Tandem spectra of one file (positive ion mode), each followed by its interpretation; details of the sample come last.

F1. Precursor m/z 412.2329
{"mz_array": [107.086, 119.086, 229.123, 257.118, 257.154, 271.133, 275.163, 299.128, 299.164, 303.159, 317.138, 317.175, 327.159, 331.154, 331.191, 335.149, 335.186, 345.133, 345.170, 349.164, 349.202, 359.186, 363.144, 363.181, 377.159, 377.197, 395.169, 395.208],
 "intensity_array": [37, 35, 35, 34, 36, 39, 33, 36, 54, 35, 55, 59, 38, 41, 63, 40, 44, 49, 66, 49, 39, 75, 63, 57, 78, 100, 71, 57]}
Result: Ion C21H34NO7+, likely [M+NH4]+ of C21H30O7; structure open. Retention time: 7.8 min.
Peak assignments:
- 377.197 C21H29O6+ (loss of H2O + NH3)
- 363.181 C20H27O6+ (loss of CH7NO)
- 359.186 C21H27O5+ (loss of 2 H2O + NH3)
- 349.202 C20H29O5+ (loss of CH5NO2)
- 349.164 C19H25O6+ (loss of C2H9NO)
- 345.170 C20H25O5+ (loss of CH9NO2)
- 335.186 C19H27O5+ (loss of C2H7NO2)
- 335.149 C18H23O6+ (loss of C3H11NO)
- 331.191 C20H27O4+ (loss of CH7NO3)
- 331.154 C19H23O5+ (loss of C2H11NO2)
- 327.159 C20H23O4+ (loss of CH11NO3)
- 317.175 C19H25O4+ (loss of C2H9NO3)
- 317.138 C18H21O5+ (loss of C3H13NO2)
- 303.159 C18H23O4+ (loss of C3H11NO3)
- 299.164 C19H23O3+ (loss of C2H11NO4)
- 299.128 C18H19O4+ (loss of C3H15NO3)
- 119.086 C9H11+
- 107.086 C8H11+

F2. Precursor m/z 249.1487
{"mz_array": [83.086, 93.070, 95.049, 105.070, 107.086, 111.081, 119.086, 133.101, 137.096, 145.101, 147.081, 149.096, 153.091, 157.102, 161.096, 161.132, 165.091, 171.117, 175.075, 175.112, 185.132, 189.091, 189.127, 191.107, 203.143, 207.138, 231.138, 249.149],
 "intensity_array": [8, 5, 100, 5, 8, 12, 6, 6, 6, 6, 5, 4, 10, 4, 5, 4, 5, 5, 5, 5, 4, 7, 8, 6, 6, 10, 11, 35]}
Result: Ion formula C15H21O3+; adduct and structure open. Retention time: 7.8 min.
Peak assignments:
- 249.149 precursor
- 231.138 C15H19O2+ (loss of H2O)
- 207.138 C13H19O2+ (loss of C2H2O)
- 203.143 C14H19O+ (loss of CH2O2)
- 191.107 C12H15O2+ (loss of C3H6O)
- 189.127 C13H17O+ (loss of C2H4O2)
- 189.091 C12H13O2+ (loss of C3H8O)
- 185.132 C14H17+ (loss of CH2O2 + H2O)
- 175.112 C12H15O+ (loss of C3H6O2)
- 175.075 C11H11O2+ (loss of C4H10O)
- 171.117 C13H15+ (loss of C2H6O3)
- 165.091 C10H13O2+ (loss of C5H8O)
- 161.132 C12H17+ (loss of C3H4O3)
- 161.096 C11H13O+ (loss of C4H8O2)
- 157.102 C12H13+ (loss of C3H8O3)
- 153.091 C9H13O2+ (loss of C6H8O)
- 149.096 C10H13O+ (loss of C5H8O2)
- 147.081 C10H11O+ (loss of C5H10O2)
- 145.101 C11H13+ (loss of C4H8O3)
- 137.096 C9H13O+ (loss of C6H8O2)
- 133.101 C10H13+ (loss of C5H8O3)
- 119.086 C9H11+ (loss of C6H10O3)
- 111.081 C7H11O+ (loss of C8H10O2)
- 107.086 C8H11+ (loss of C7H10O3)
- 105.070 C8H9+ (loss of C7H12O3)
- 95.049 C6H7O+ (loss of C9H14O2)
- 93.070 C7H9+ (loss of C8H12O3)
- 83.086 C6H11+ (loss of C9H10O3)

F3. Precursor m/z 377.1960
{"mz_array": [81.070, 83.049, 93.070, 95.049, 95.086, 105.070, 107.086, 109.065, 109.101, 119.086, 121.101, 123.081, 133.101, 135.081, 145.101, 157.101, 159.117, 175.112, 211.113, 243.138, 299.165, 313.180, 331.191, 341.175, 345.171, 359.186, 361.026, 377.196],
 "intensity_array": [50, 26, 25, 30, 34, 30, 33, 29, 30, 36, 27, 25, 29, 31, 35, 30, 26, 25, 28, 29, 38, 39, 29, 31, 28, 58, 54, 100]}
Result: Ion formula C21H29O6+; adduct and structure open. Retention time: 7.9 min.
Peak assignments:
- 377.196 precursor
- 359.186 C21H27O5+ (loss of H2O)
- 345.171 C20H25O5+ (loss of CH4O)
- 341.175 C21H25O4+ (loss of 2 H2O)
- 331.191 C20H27O4+ (loss of CH2O2)
- 313.180 C20H25O3+ (loss of CH2O2 + H2O)
- 299.165 C19H23O3+ (loss of C2H6O3)
- 243.138 C16H19O2+ (loss of C5H10O4)
- 211.113 C15H15O+ (loss of C6H14O5)
- 175.112 C12H15O+
- 159.117 C12H15+
- 157.101 C12H13+
- 145.101 C11H13+
- 135.081 C9H11O+
- 133.101 C10H13+
- 123.081 C8H11O+
- 121.101 C9H13+
- 119.086 C9H11+
- 109.101 C8H13+
- 109.065 C7H9O+
- 107.086 C8H11+
- 105.070 C8H9+
- 95.086 C7H11+
- 95.049 C6H7O+
- 93.070 C7H9+
- 83.049 C5H7O+
- 81.070 C6H9+

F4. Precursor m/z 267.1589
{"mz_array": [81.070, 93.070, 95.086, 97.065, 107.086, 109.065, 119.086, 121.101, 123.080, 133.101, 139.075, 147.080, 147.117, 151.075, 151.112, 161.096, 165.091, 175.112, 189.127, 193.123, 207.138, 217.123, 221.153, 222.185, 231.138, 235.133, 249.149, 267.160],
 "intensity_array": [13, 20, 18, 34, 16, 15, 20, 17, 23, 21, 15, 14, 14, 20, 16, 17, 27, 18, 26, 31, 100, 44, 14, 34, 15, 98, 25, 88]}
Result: Ion formula C15H23O4+; adduct and structure open. Retention time: 7.9 min.
Peak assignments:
- 267.160 precursor
- 249.149 C15H21O3+ (loss of H2O)
- 235.133 C14H19O3+ (loss of CH4O)
- 231.138 C15H19O2+ (loss of 2 H2O)
- 221.153 C14H21O2+ (loss of CH2O2)
- 217.123 C14H17O2+ (loss of CH6O2)
- 207.138 C13H19O2+ (loss of C2H4O2)
- 193.123 C12H17O2+ (loss of C3H6O2)
- 189.127 C13H17O+ (loss of C2H6O3)
- 175.112 C12H15O+ (loss of C3H8O3)
- 165.091 C10H13O2+ (loss of C5H10O2)
- 161.096 C11H13O+ (loss of C4H10O3)
- 151.112 C10H15O+ (loss of C5H8O3)
- 151.075 C9H11O2+ (loss of C6H12O2)
- 147.117 C11H15+ (loss of C4H8O4)
- 147.080 C10H11O+ (loss of C5H12O3)
- 139.075 C8H11O2+ (loss of C7H12O2)
- 133.101 C10H13+ (loss of C5H10O4)
- 123.080 C8H11O+ (loss of C7H12O3)
- 121.101 C9H13+ (loss of C6H10O4)
- 119.086 C9H11+ (loss of C6H12O4)
- 109.065 C7H9O+ (loss of C8H14O3)
- 107.086 C8H11+ (loss of C7H12O4)
- 97.065 C6H9O+ (loss of C9H14O3)
- 95.086 C7H11+ (loss of C8H12O4)
- 93.070 C7H9+ (loss of C8H14O4)
- 81.070 C6H9+ (loss of C9H14O4)

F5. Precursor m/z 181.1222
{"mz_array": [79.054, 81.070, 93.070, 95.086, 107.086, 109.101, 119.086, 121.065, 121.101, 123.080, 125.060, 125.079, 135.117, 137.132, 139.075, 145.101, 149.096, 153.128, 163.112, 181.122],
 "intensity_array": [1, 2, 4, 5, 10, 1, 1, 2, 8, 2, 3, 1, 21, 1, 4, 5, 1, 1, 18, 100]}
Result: [M+H]+, C11H16O2, CC1(C)CCCC2(C)OC(=O)C=C12, Dihydroactinidiolide [level 2]. Class: Organoheterocyclic compounds > Benzofurans. Retention time: 8.0 min.
Peak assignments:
- 181.122 precursor
- 163.112 C11H15O+ (loss of H2O)
- 153.128 C10H17O+ (loss of CO)
- 145.101 C11H13+ (loss of 2 H2O)
- 139.075 C8H11O2+ (loss of C3H6)
- 137.132 C10H17+ (loss of CO2)
- 135.117 C10H15+ (loss of CH2O2)
- 125.060 C7H9O2+ (loss of C4H8)
- 123.080 C8H11O+ (loss of C3H6O)
- 121.101 C9H13+ (loss of C2H4O2)
- 121.065 C8H9O+ (loss of C3H8O)
- 119.086 C9H11+ (loss of C2H6O2)
- 109.101 C8H13+ (loss of C3H4O2)
- 107.086 C8H11+ (loss of C3H6O2)
- 95.086 C7H11+ (loss of C4H6O2)
- 93.070 C7H9+ (loss of C4H8O2)
- 81.070 C6H9+ (loss of C5H8O2)
- 79.054 C6H7+ (loss of C5H10O2)

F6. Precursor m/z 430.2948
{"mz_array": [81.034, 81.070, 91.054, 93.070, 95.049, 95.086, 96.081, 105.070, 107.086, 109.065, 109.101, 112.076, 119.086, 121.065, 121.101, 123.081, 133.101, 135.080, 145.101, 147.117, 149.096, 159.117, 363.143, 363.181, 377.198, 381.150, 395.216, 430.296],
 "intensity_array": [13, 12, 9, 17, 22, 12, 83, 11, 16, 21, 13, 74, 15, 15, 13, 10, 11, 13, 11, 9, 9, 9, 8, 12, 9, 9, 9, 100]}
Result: Ion formula C26H40NO4+; adduct and structure open. Retention time: 8.0 min.
Peak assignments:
- 430.296 precursor
- 159.117 C12H15+
- 149.096 C10H13O+
- 147.117 C11H15+
- 145.101 C11H13+
- 135.080 C9H11O+
- 133.101 C10H13+
- 123.081 C8H11O+
- 121.101 C9H13+
- 121.065 C8H9O+
- 119.086 C9H11+
- 112.076 C6H10NO+
- 109.101 C8H13+
- 109.065 C7H9O+
- 107.086 C8H11+
- 105.070 C8H9+
- 96.081 C6H10N+
- 95.086 C7H11+
- 95.049 C6H7O+
- 93.070 C7H9+
- 91.054 C7H7+
- 81.070 C6H9+
- 81.034 C5H5O+

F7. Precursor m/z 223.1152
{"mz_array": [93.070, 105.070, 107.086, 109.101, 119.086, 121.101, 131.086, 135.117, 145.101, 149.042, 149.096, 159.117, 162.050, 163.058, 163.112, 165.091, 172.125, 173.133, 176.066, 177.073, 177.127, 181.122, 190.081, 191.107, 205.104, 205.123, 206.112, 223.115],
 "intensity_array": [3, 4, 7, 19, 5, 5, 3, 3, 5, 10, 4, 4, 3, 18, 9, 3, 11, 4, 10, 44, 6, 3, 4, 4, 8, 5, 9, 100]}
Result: Ion formula C13H19OS+; adduct and structure open. Retention time: 8.0 min.
Peak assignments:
- 223.115 precursor
- 206.112 C13H18S+•
- 205.104 C13H17S+ (loss of H2O)
- 177.127 C12H17O+ (loss of CH2S)
- 177.073 C11H13S+ (loss of C2H6O)
- 176.066 C11H12S+•
- 173.133 C13H17+ (loss of H2OS)
- 172.125 C13H16+•
- 163.112 C11H15O+ (loss of C2H4S)
- 163.058 C10H11S+ (loss of C3H8O)
- 159.117 C12H15+ (loss of CH4OS)
- 149.096 C10H13O+ (loss of C3H6S)
- 149.042 C9H9S+ (loss of C4H10O)
- 145.101 C11H13+ (loss of C2H6OS)
- 135.117 C10H15+ (loss of C3H4OS)
- 131.086 C10H11+ (loss of C3H8OS)
- 121.101 C9H13+ (loss of C4H6OS)
- 119.086 C9H11+ (loss of C4H8OS)
- 109.101 C8H13+ (loss of C5H6OS)
- 107.086 C8H11+ (loss of C5H8OS)
- 105.070 C8H9+ (loss of C5H10OS)
- 93.070 C7H9+ (loss of C6H10OS)

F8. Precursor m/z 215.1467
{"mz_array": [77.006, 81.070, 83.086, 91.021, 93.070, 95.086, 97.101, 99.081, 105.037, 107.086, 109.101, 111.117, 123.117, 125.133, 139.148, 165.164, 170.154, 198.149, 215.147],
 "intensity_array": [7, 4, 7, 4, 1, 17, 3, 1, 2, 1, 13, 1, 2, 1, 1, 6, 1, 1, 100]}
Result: Ion C12H23OS+, likely [M+H]+ of C12H22OS; structure open. Retention time: 8.1 min.
Peak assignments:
- 215.147 precursor
- 165.164 C12H21+ (loss of H2OS)
- 139.148 C10H19+ (loss of C2H4OS)
- 125.133 C9H17+ (loss of C3H6OS)
- 123.117 C9H15+ (loss of C3H8OS)
- 111.117 C8H15+ (loss of C4H8OS)
- 109.101 C8H13+ (loss of C4H10OS)
- 107.086 C8H11+ (loss of C4H12OS)
- 105.037 C4H9OS+ (loss of C8H14)
- 99.081 C6H11O+ (loss of C6H12S)
- 97.101 C7H13+ (loss of C5H10OS)
- 95.086 C7H11+ (loss of C5H12OS)
- 93.070 C7H9+ (loss of C5H14OS)
- 91.021 C3H7OS+ (loss of C9H16)
- 83.086 C6H11+ (loss of C6H12OS)
- 81.070 C6H9+ (loss of C6H14OS)
- 77.006 C2H5OS+ (loss of C10H18)

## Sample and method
Source given for the study: environmental samples
Instrument: Q Exactive
Study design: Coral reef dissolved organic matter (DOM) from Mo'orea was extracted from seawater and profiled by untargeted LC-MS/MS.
Setting: coral reef, Mo'orea
Method: Q Exactive LC-MS/MS, PPL extract
Material: seawater DOM (PPL extract)
Title: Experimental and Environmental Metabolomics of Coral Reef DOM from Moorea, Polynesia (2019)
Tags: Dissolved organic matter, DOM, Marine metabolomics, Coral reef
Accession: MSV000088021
